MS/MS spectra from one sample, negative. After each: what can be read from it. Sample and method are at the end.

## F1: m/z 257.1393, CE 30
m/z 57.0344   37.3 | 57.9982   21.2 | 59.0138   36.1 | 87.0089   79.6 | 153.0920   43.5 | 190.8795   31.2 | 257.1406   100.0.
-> Composition C13H21O5-; not identified further. Estimated probability 0.99. tR 1.0 min.
Peak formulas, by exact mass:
  257.1406 C13H21O5- (precursor)
  153.0920 C9H13O2-
  87.0089 C3H3O3-
  59.0138 C2H3O2-
  57.0344 C3H5O-

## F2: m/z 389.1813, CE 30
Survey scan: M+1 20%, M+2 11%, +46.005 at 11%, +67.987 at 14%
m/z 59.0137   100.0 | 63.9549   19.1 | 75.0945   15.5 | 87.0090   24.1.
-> Composition C18H29O9-; not identified further. Estimated probability 0.95. tR 1.0 min.
Peak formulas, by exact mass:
  87.0090 C3H3O3-
  59.0137 C2H3O2-

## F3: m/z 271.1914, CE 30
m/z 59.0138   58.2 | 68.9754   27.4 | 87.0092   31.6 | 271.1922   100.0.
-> Composition C15H27O4-; not identified further. Estimated probability 0.93. tR 1.1 min.
Peak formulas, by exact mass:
  271.1922 C15H27O4- (precursor)
  87.0092 C3H3O3-
  59.0138 C2H3O2-

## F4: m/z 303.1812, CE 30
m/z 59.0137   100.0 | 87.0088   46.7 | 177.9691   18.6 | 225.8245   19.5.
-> Composition C15H27O6-; not identified further. Estimated probability 0.93. tR 1.1 min.
Peak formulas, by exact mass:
  87.0088 C3H3O3-
  59.0137 C2H3O2-

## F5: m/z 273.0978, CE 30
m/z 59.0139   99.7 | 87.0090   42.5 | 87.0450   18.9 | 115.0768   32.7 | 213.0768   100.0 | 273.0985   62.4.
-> Composition C12H17O7-; not identified further. Estimated probability 0.96. tR 1.1 min.
Peak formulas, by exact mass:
  273.0985 C12H17O7- (precursor)
  213.0768 C10H13O5- (loss of C2H4O2)
  115.0768 C6H11O2-
  87.0450 C4H7O2-
  87.0090 C3H3O3-
  59.0139 C2H3O2-

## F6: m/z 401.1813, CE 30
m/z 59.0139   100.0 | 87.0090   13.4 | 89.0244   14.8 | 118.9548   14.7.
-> Composition C19H29O9-; not identified further. Estimated probability 0.97. tR 1.0 min.
Peak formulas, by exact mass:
  89.0244 C3H5O3-
  87.0090 C3H3O3-
  59.0139 C2H3O2-

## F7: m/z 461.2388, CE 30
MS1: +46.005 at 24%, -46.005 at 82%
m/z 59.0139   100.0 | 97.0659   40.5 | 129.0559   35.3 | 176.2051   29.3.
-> Composition C22H37O10-; not identified further. Estimated probability 0.97. tR 1.0 min.
Peak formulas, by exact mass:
  129.0559 C6H9O3-
  97.0659 C6H9O-
  59.0139 C2H3O2-

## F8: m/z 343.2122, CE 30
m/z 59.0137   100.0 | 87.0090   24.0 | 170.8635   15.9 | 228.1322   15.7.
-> Composition C18H31O6-; not identified further. Estimated probability 0.98. tR 1.0 min.
Peak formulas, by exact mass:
  87.0090 C3H3O3-
  59.0137 C2H3O2-

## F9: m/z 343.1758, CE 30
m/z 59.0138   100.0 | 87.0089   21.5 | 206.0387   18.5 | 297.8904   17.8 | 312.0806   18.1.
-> Composition C17H27O7-; not identified further. Estimated probability 0.90. tR 1.0 min.
Peak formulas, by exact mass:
  87.0089 C3H3O3-
  59.0138 C2H3O2-

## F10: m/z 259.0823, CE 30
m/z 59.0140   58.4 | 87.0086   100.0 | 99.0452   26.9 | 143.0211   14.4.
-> Composition C11H15O7-; not identified further. Estimated probability 0.99. tR 1.0 min.
Peak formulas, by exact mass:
  99.0452 C5H7O2-
  87.0086 C3H3O3-
  59.0140 C2H3O2-

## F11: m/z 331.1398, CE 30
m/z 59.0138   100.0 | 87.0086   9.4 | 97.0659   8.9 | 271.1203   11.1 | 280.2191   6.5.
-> Composition C15H23O8-; not identified further. Estimated probability 0.96. tR 1.1 min.
Peak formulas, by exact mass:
  97.0659 C6H9O-
  87.0086 C3H3O3-
  59.0138 C2H3O2-

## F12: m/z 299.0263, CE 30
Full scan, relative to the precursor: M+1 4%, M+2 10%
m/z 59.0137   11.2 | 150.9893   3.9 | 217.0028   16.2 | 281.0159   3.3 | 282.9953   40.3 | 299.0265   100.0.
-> No confident match or formula. tR 1.0 min.

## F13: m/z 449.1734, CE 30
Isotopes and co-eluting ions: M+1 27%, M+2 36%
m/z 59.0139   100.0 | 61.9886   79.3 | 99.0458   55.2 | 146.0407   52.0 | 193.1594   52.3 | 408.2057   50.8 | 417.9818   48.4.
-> No confident match or formula. tR 1.0 min.

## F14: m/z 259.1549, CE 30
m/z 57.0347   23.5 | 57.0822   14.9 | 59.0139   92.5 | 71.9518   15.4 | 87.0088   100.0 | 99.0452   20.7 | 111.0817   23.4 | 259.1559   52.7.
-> Composition C13H23O5-; not identified further. Estimated probability 1.00. tR 1.1 min.
Peak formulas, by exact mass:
  259.1559 C13H23O5- (precursor)
  111.0817 C7H11O-
  99.0452 C5H7O2-
  87.0088 C3H3O3-
  59.0139 C2H3O2-
  57.0347 C3H5O-

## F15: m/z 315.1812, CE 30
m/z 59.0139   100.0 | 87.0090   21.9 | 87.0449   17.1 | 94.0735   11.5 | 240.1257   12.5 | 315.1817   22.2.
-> Composition C16H27O6-; not identified further. Estimated probability 0.99. tR 1.0 min.
Peak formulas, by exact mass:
  315.1817 C16H27O6- (precursor)
  87.0449 C4H7O2-
  87.0090 C3H3O3-
  59.0139 C2H3O2-

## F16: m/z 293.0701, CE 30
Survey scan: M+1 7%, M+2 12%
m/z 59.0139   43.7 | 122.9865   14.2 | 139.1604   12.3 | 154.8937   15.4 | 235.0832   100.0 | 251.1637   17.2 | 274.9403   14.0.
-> Not annotated. tR 1.0 min.

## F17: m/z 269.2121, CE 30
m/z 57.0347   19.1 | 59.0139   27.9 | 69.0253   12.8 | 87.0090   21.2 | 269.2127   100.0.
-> Composition C16H29O3-; not identified further. Estimated probability 0.98. tR 1.0 min.
Peak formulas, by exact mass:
  269.2127 C16H29O3- (precursor)
  87.0090 C3H3O3-
  59.0139 C2H3O2-
  57.0347 C3H5O-

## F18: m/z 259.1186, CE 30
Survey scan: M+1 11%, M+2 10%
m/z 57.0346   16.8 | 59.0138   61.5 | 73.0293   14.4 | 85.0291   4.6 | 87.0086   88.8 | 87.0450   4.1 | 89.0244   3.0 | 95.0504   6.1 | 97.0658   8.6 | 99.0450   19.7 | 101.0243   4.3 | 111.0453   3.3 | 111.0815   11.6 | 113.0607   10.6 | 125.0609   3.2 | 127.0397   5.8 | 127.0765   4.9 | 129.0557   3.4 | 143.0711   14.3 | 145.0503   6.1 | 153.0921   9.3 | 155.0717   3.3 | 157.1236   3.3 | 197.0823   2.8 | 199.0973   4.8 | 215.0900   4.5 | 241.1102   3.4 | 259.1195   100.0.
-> Composition C12H19O6-; not identified further. Estimated probability 1.00. tR 1.0 min.
Peak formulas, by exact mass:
  259.1195 C12H19O6- (precursor)
  199.0973 C10H15O4- (loss of C2H4O2)
  153.0921 C9H13O2-
  145.0503 C6H9O4-
  143.0711 C7H11O3-
  127.0765 C7H11O2-
  127.0397 C6H7O3-
  113.0607 C6H9O2-
  111.0815 C7H11O-
  101.0243 C4H5O3-
  99.0450 C5H7O2-
  97.0658 C6H9O-
  95.0504 C6H7O-
  87.0450 C4H7O2-
  87.0086 C3H3O3-
  85.0291 C4H5O2-
  73.0293 C3H5O2-
  59.0138 C2H3O2-
  57.0346 C3H5O-

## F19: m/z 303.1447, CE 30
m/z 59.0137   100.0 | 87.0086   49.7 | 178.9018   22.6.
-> Composition C14H23O7-; not identified further. Estimated probability 0.91. tR 1.0 min.
Peak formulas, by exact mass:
  87.0086 C3H3O3-
  59.0137 C2H3O2-

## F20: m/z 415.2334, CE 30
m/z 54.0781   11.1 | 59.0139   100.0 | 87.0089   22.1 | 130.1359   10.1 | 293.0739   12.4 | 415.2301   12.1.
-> Composition C21H35O8-; not identified further. Estimated probability 0.90. tR 1.1 min.
Peak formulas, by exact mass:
  415.2301 C21H35O8- (precursor)
  87.0089 C3H3O3-
  59.0139 C2H3O2-

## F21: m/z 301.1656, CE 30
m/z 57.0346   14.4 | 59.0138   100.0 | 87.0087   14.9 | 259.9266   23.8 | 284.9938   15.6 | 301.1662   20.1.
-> Composition C15H25O6-; not identified further. Estimated probability 0.99. tR 1.0 min.
Peak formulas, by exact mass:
  301.1662 C15H25O6- (precursor)
  87.0087 C3H3O3-
  59.0138 C2H3O2-
  57.0346 C3H5O-

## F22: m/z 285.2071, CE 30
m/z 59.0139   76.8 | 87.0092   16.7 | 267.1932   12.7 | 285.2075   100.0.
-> Composition C16H29O4-; not identified further. Estimated probability 1.00. tR 1.0 min.
Peak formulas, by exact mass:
  285.2075 C16H29O4- (precursor)
  87.0092 C3H3O3-
  59.0139 C2H3O2-

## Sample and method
Organism: Caenorhabditis elegans
Acquired on: Thermo Orbitrap ID-X Tribrid
Study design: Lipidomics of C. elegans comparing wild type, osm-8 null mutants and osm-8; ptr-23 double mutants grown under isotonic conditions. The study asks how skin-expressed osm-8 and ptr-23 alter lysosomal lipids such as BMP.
Medium: NGM plates with OP50, 51 mM NaCl
Genotype: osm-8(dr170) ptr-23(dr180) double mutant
Material: whole worms (day 1 adults)
Method: negative mode lipidomics, C18
Time: day 1 adult
Project: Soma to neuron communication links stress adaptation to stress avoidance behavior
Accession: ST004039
